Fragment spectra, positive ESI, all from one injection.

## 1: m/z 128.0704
67.0417,11|69.0335,4 = C4H5O+ loss of C2H5NO|70.0369,8|82.0369,4|82.0652,100 = C5H8N+ loss of CH2O2|110.0319,4|128.0707,6 = C6H10NO2+ (precursor)
-> Composition C6H10NO2+; not identified further. (p = 1.00). Eluted at 0.5 min. Collision energy 60.
Candidates, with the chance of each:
  O=C(O)C1=NCCCC1 as [M+H]+, p=0.30
  Isoguvacine, O=C(O)C1=CCNCC1 as [M+H]+, p=0.07
  O=C(O)C1CCC(O)CN1 as [M+H-H2O]+, p=0.04
  4-Methylene-proline, C=C1CNC(C(=O)O)C1 as [M+H]+, p=0.04
  something else, p=0.55

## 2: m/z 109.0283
53.0388,40 = C4H5+ loss of C2O2|55.0181,11 = C3H3O+ loss of C3H2O|81.0336,100 = C5H5O+ loss of CO|109.0285,47 = C6H5O2+ (precursor)
-> Composition C6H5O2+; not identified further. (p = 1.00). Eluted at 0.5 min. Collision energy 60.

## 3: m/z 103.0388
57.0337,33 = C3H5O+ loss of CH2O2|61.0285,21 = C2H5O2+ loss of C2H2O|71.0128,17 = C3H3O2+ loss of CH4O|73.0286,7 = C3H5O2+ loss of CH2O|75.0440,3 = C3H7O2+ loss of CO|85.0285,67 = C4H5O2+ loss of H2O|103.0390,100 = C4H7O3+ (precursor)
-> Composition C4H7O3+; not identified further. (p = 1.00). Eluted at 0.5 min. Collision energy 60.

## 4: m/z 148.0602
56.0497,13 = C3H6N+ loss of C2H4O4|56.0578,4|60.0445,11 = C2H6NO+ loss of C3H4O3|69.0335,12 = C4H5O+ loss of CH5NO3|70.0369,24|84.0445,100 = C4H6NO+ loss of CH2O2 + H2O|84.0808,14|85.0284,7 = C4H5O2+ loss of CH5NO2|86.0318,8|88.0394,11 = C3H6NO2+ loss of C2H4O2|102.0551,16 = C4H8NO2+ loss of CH2O2|102.0915,7|106.0499,6 = C3H8NO3+ loss of C2H2O|130.0498,15 = C5H8NO3+ loss of H2O
-> C5H10NO4+; most likely C5H9NO4 as [M+H]+. No structure assigned. (p = 1.00). Eluted at 0.5 min. Collision energy 60.
Candidates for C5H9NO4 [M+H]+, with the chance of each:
  glutamic acid, NC(CCC(=O)O)C(=O)O, p=0.48
  N-acetylserine, CC(=O)NC(CO)C(=O)O, p=0.03
  4,5-dihydroxypyrrolidine-2-carboxylic acid, O=C(O)C1CC(O)C(O)N1, p=0.03
  something else, p=0.46

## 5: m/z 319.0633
69.0334,1 = C4H5O+|72.0807,1|85.0282,1 = C4H5O2+|98.9841,1|155.0602,1|157.0110,13 = C4H6NaO5+|157.0476,2 = C5H10NaO4+|167.0315,2 = C6H8NaO4+|185.0422,9 = C6H10NaO5+|203.0526,3 = C6H12NaO6+|229.0318,1 = C7H10NaO7+ loss of C3H6O3|259.0436,1 = C8H12NaO8+ loss of C2H4O2|273.0583,2 = C9H14NaO8+ loss of CH2O2|283.0424,1|301.0534,10 = C10H14NaO9+ loss of H2O|319.0642,100 = C10H16NaO10+ (precursor)
-> C10H16NaO10+; most likely C10H16O10 as [M+Na]+. No structure assigned. (p = 1.00). Eluted at 0.5 min. Collision energy 60.
Candidates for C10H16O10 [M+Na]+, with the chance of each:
  O=C(O)CC(OCC1OC(O)C(O)C(O)C1O)C(=O)O (in silico), p=0.06
  O=CC(O)C(O)C(O)C(O)COC(=O)C(O)CC(=O)O (in silico), p=0.05
  O=C(O)CC(O)C(=O)OCC1OC(O)C(O)C(O)C1O, p=0.03
  O=CC(OC(=O)C(O)CC(=O)O)C(O)C(O)C(O)CO, p=0.03
  something else, p=0.83

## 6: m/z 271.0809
53.0387,20 = C4H5+|55.0180,21 = C3H3O+|55.0544,11 = C4H7+|57.0337,17 = C3H5O+|57.0700,12 = C4H9+|61.0285,11 = C2H5O2+|65.0387,13 = C5H5+|67.0542,25 = C5H7+|69.0335,63 = C4H5O+|69.0699,11 = C5H9+|71.0491,12 = C4H7O+|79.0543,32 = C6H7+|81.0336,91 = C5H5O+|81.0700,16 = C6H9+|83.0493,18 = C5H7O+|85.0285,43 = C4H5O2+|91.0543,20 = C7H7+|95.0492,36 = C6H7O+|95.0855,11 = C7H11+|97.0285,100 = C5H5O2+|99.0441,40 = C5H7O2+|105.0451,14|105.0701,12 = C8H9+|109.0285,76 = C6H5O2+|111.0442,24 = C6H7O2+|123.0443,16 = C7H7O2+|125.0239,11 = C6H5O3+|127.0391,40 = C6H7O3+|135.0446,16 = C8H7O2+|151.0394,13 = C8H7O3+|163.0398,14 = C9H7O3+|181.0491,21 = C9H9O4+ loss of C3H6O3|193.0502,14 = C10H9O4+ loss of C2H6O3|235.0601,11 = C12H11O5+ loss of 2 H2O|241.0709,47 = C11H13O6+ loss of CH2O|271.0818,15 = C12H15O7+ (precursor)
-> Composition C12H15O7+; not identified further. (p = 0.98). Eluted at 0.5 min. Collision energy 60.

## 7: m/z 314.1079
55.0181,5 = C3H3O+|57.0337,5 = C3H5O+|69.0336,31 = C4H5O+|71.0128,19 = C3H3O2+|71.0492,6 = C4H7O+|73.0285,7 = C3H5O2+|81.0336,18 = C5H5O+|85.0285,38 = C4H5O2+|89.0234,19 = C3H5O3+|97.0285,100 = C5H5O2+|99.0441,16 = C5H7O2+|109.0285,32 = C6H5O2+|127.0391,47 = C6H7O3+|145.0497,24 = C6H9O4+|261.0606,8 = C10H13O8+ loss of 2 H2O + NH3
-> C10H20NO10+; most likely C10H16O10 as [M+NH4]+. No structure assigned. (p = 1.00). Eluted at 0.6 min. Collision energy 60.
Candidates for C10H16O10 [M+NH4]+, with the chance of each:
  O=CC(OC(=O)C(O)CC(=O)O)C(O)C(O)C(O)CO, p=0.10
  O=C(CC(O)C(=O)O)OCC1OC(O)C(O)C(O)C1O (in silico), p=0.09
  O=C(O)CC(O)C(=O)OCC1OC(O)C(O)C(O)C1O, p=0.07
  something else, p=0.74

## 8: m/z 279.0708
55.0181,4 = C3H3O+|57.0337,5 = C3H5O+|69.0336,27 = C4H5O+|71.0128,20 = C3H3O2+|71.0492,4 = C4H7O+|73.0284,5 = C3H5O2+|81.0336,13 = C5H5O+|85.0285,25 = C4H5O2+|89.0234,12 = C3H5O3+|97.0286,100 = C5H5O2+|99.0441,14 = C5H7O2+|109.0285,11 = C6H5O2+|127.0391,26 = C6H7O3+|145.0497,6 = C6H9O4+
-> Composition C10H15O9+; not identified further. (p = 0.99). Eluted at 0.6 min. Collision energy 60.

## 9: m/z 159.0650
53.0024,5 = C3HO+|53.0389,14 = C4H5+|55.0181,46 = C3H3O+|55.0544,6 = C4H7+|57.0337,19 = C3H5O+|59.0493,47 = C3H7O+|61.0285,11 = C2H5O2+ loss of C5H6O2|67.0542,16 = C5H7+ loss of C2H4O4|68.0257,4|69.0335,100 = C4H5O+ loss of C3H6O3|71.0129,10 = C3H3O2+ loss of C4H8O2|71.0492,50 = C4H7O+ loss of C3H4O3|73.0285,8 = C3H5O2+ loss of C4H6O2|81.0336,49 = C5H5O+ loss of C2H6O3|83.0129,5 = C4H3O2+ loss of C3H8O2|83.0492,8 = C5H7O+ loss of C2H4O3|85.0285,62 = C4H5O2+ loss of C3H6O2|85.0649,7 = C5H9O+ loss of C2H2O3|87.0442,41 = C4H7O2+ loss of C3H4O2|95.0493,11 = C6H7O+ loss of CH2O2 + H2O|97.0285,60 = C5H5O2+ loss of C2H6O2|99.0441,75 = C5H7O2+ loss of C2H4O2|101.0236,8 = C4H5O3+ loss of C3H6O|109.0287,19 = C6H5O2+ loss of CH6O2|111.0442,8 = C6H7O2+ loss of CH4O2|113.0234,34 = C5H5O3+ loss of C2H6O|113.0600,17 = C6H9O2+ loss of CH2O2|116.9665,6|127.0391,38 = C6H7O3+ loss of CH4O|130.9824,6|141.0183,48|141.0549,9 = C7H9O3+ loss of H2O|144.9980,5|159.0652,34 = C7H11O4+ (precursor)
-> C7H11O4+; most likely C7H10O4 as [M+H]+. No structure assigned. (p = 0.79). Eluted at 0.6 min. Collision energy 60.

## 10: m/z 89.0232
57.0336,4|61.0285,7 = C2H5O2+ loss of CO|61.0398,8|71.0129,100 = C3H3O2+ loss of H2O|89.0234,14 = C3H5O3+ (precursor)
-> Composition C3H5O3+; not identified further. (p = 1.00). Eluted at 0.6 min. Collision energy 60.

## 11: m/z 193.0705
55.0181,7 = C3H3O+|57.0337,7 = C3H5O+|59.0493,5 = C3H7O+|61.0285,5 = C2H5O2+|65.0386,6 = C5H5+|67.0543,6 = C5H7+|68.9972,100 = C3HO2+|69.0335,42 = C4H5O+|71.0491,4 = C4H7O+|73.0285,7 = C3H5O2+|75.0441,5 = C3H7O2+|81.0336,5 = C5H5O+|83.0128,11 = C4H3O2+|83.0492,22 = C5H7O+|85.0285,20 = C4H5O2+|87.0078,13 = C3H3O3+|87.0442,19 = C4H7O2+|95.0492,14 = C6H7O+ loss of CH6O5|97.0285,14 = C5H5O2+ loss of C2H8O4|101.0234,9 = C4H5O3+ loss of C3H8O3|111.0078,25 = C5H3O3+ loss of C2H10O3|111.0442,20 = C6H7O2+ loss of CH6O4|129.0183,61 = C5H5O4+ loss of C2H8O2|129.0547,16 = C6H9O3+ loss of CH2O2 + H2O|139.0027,25|139.0389,4 = C7H7O3+ loss of 3 H2O|147.0651,4 = C6H11O4+ loss of CH2O2|157.0134,19
-> C7H13O6+; most likely C7H12O6 as [M+H]+. No structure assigned. (p = 0.98). Eluted at 0.6 min. Collision energy 60.
Candidates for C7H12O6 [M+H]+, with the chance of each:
  Quinic acid, O=C(O)C1(O)CC(O)C(O)C(O)C1, p=0.18
  2-(3,4,5-trihydroxyoxan-2-yl)acetic acid, O=C(O)CC1OCC(O)C(O)C1O, p=0.04
  3,4,5-trihydroxy-6-methyloxane-2-carboxylic acid, CC1OC(C(=O)O)C(O)C(O)C1O, p=0.03
  something else, p=0.75

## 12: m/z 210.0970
68.9972,75 = C3HO2+|69.0335,28 = C4H5O+|73.0286,5 = C3H5O2+|83.0129,4 = C4H3O2+|85.0285,13 = C4H5O2+|87.0078,10 = C3H3O3+|87.0441,25 = C4H7O2+|97.0285,16 = C5H5O2+|99.0442,4 = C5H7O2+|111.0078,28 = C5H3O3+ loss of C2H13NO3|111.0442,6 = C6H7O2+ loss of CH9NO4|129.0183,100 = C5H5O4+ loss of C2H11NO2|129.0547,19 = C6H9O3+ loss of CH7NO3|139.0027,34|147.0289,28 = C5H7O5+ loss of C2H9NO|147.0653,11 = C6H11O4+ loss of CH5NO2|157.0134,41|175.0238,14
-> C7H16NO6+; most likely C7H12O6 as [M+NH4]+. No structure assigned. (p = 0.93). Eluted at 0.6 min. Collision energy 60.

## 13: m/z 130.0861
56.0497,7 = C3H6N+ loss of C3H6O2|57.0701,5 = C4H9+ loss of C2H3NO2|67.0543,4|70.0006,4|70.0652,12|84.0445,69 = C4H6NO+ loss of C2H6O|84.0809,100 = C5H10N+ loss of CH2O2|130.0864,11 = C6H12NO2+ (precursor)
-> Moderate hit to Pipecolic acid, O=C(O)C1CCCCN1; C6H11NO2 as [M+H]+. The formula is firmer than the structure. Class: Organic acids and derivatives > Carboxylic acids and derivatives. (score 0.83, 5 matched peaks). Eluted at 0.6 min. Collision energy 60.

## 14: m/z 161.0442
53.0387,4 = C4H5+|55.0181,21 = C3H3O+|57.0337,27 = C3H5O+|59.0493,9 = C3H7O+|61.0284,7 = C2H5O2+|67.0179,9 = C4H3O+ loss of C2H6O4|68.9971,11|69.0336,100 = C4H5O+ loss of C2H4O4|71.0128,19 = C3H3O2+ loss of C3H6O3|71.0491,4 = C4H7O+ loss of C2H2O4|73.0285,28 = C3H5O2+ loss of C3H4O3|79.0542,4|83.0127,9 = C4H3O2+ loss of C2H6O3|85.0285,45 = C4H5O2+ loss of C2H4O3|87.0077,5|87.0441,16 = C4H7O2+ loss of C2H2O3|97.0285,74 = C5H5O2+ loss of CH2O2 + H2O|98.9595,4|99.0077,9|101.0236,14|103.0390,6 = C4H7O3+ loss of C2H2O2|105.0700,4|113.0234,61 = C5H5O3+ loss of CH4O2|115.0392,39 = C5H7O3+ loss of CH2O2|125.0234,16 = C6H5O3+ loss of 2 H2O|133.0501,4 = C5H9O4+ loss of CO|133.0653,5|143.0341,25 = C6H7O4+ loss of H2O|161.0451,15 = C6H9O5+ (precursor)
-> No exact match. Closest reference: Glucono-1,5-lactone, O=C1OC(CO)C(O)C(O)C1O ([M+H]+ 179.0550), shifted by -18.0106 (-H2O). That gives C6H9O5+. The formula is firmer than the structure. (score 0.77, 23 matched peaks). Eluted at 0.6 min. Collision energy 60.

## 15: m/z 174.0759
55.0545,20 = C4H7+|82.0652,96 = C5H8N+ loss of C2H4O4|84.0445,11 = C4H6NO+ loss of C3H6O3|86.0601,5 = C4H8NO+ loss of C3H4O3|114.0550,5 = C5H8NO2+ loss of C2H4O2|128.0707,100 = C6H10NO2+ loss of CH2O2|156.0658,12 = C7H10NO3+ loss of H2O|174.0763,30 = C7H12NO4+ (precursor)
-> C7H12NO4+; most likely C7H11NO4 as [M+H]+. No structure assigned. Likely class: Carboxylic acids and derivatives. (p = 0.86). Eluted at 0.6 min. Collision energy 60.

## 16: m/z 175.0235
55.0181,11 = C3H3O+|55.0545,7|57.0337,7 = C3H5O+|61.0286,5 = C2H5O2+|65.0387,4|68.9972,100 = C3HO2+|69.0335,42 = C4H5O+|71.0128,5 = C3H3O2+|71.0493,4|72.0808,7|73.0284,5 = C3H5O2+|81.0336,5|82.0653,4|83.0128,28 = C4H3O2+ loss of C2H4O4|83.0491,11|83.0685,11|85.0285,16 = C4H5O2+ loss of C2H2O4|87.0077,11 = C3H3O3+ loss of C3H4O3|87.0443,5 = C4H7O2+ loss of C2O4|97.0285,12 = C5H5O2+ loss of CH2O4|101.0235,19 = C4H5O3+ loss of C2H2O3|111.0078,27 = C5H3O3+ loss of CH2O2 + H2O|111.0442,9|129.0183,31 = C5H5O4+ loss of CH2O2|129.0549,4|129.0742,12|139.0028,23|139.0391,4|157.0127,9 = C6H5O5+ loss of H2O
-> C6H7O6+; most likely C6H6O6 as [M+H]+. No structure assigned. (p = 0.71). Eluted at 0.6 min. Collision energy 60.
Candidates, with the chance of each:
  3,4-dihydroxyhexa-2,4-dienedioic acid, O=C(O)C=C(O)C(O)=CC(=O)O as [M+H]+, p=0.07
  Citric acid, O=C(O)CC(O)(CC(=O)O)C(=O)O as [M+H-H2O]+, p=0.06
  Aconitic acid, O=C(O)C=C(CC(=O)O)C(=O)O as [M+H]+, p=0.03
  something else, p=0.84

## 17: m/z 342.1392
55.0181,9 = C3H3O+|57.0337,16 = C3H5O+|60.0234,9|62.9295,11|64.9271,19|69.0335,59 = C4H5O+|71.0492,11 = C4H7O+|72.0808,87|73.0284,20 = C3H5O2+|81.0339,14 = C5H5O+|85.0284,100 = C4H5O2+|97.0286,18 = C5H5O2+|109.0288,15 = C6H5O2+|117.0548,15 = C5H9O3+|118.0866,34|127.0393,53 = C6H7O3+|145.0499,52 = C6H9O4+|151.1282,14|320.1621,15
-> Composition C12H24NO10+; not identified further. (p = 0.98). Eluted at 0.6 min. Collision energy 60.

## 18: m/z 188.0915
56.0497,8|60.0445,4|68.0496,5 = C4H6N+|82.0652,4 = C5H8N+|83.0491,5|83.0729,4|84.0808,11 = C5H10N+|96.0809,18 = C6H10N+ loss of C2H4O4|100.0757,4 = C5H10NO+ loss of C3H4O3|114.0553,5 = C5H8NO2+ loss of C3H6O2|114.0915,29 = C6H12NO+ loss of C2H2O3|142.0865,100 = C7H12NO2+ loss of CH2O2|146.0813,7|188.0920,32 = C8H14NO4+ (precursor)
-> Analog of 2,6-Piperidinedicarboxylic acid (O=C(O)C1CCCC(C(=O)O)N1); mass difference +14.0157, +CH2. That gives C8H13NO4 ([M+H]+). The formula is firmer than the structure. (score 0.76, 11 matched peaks). Eluted at 0.6 min. Collision energy 60.

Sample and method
Sample origin: Cormus domestica
Mass spectrometer: Thermo Q Exactive Orbitrap
Sample: time: T3 (ripening stage 3); extract: ethanol:water 4:1; method: positive mode, data-dependent top5 MS2; material: fruit; chromatography: Reversed phase; ACQUITY UPLC BEH C18 (100 x 2.1mm,1.7um)
Title: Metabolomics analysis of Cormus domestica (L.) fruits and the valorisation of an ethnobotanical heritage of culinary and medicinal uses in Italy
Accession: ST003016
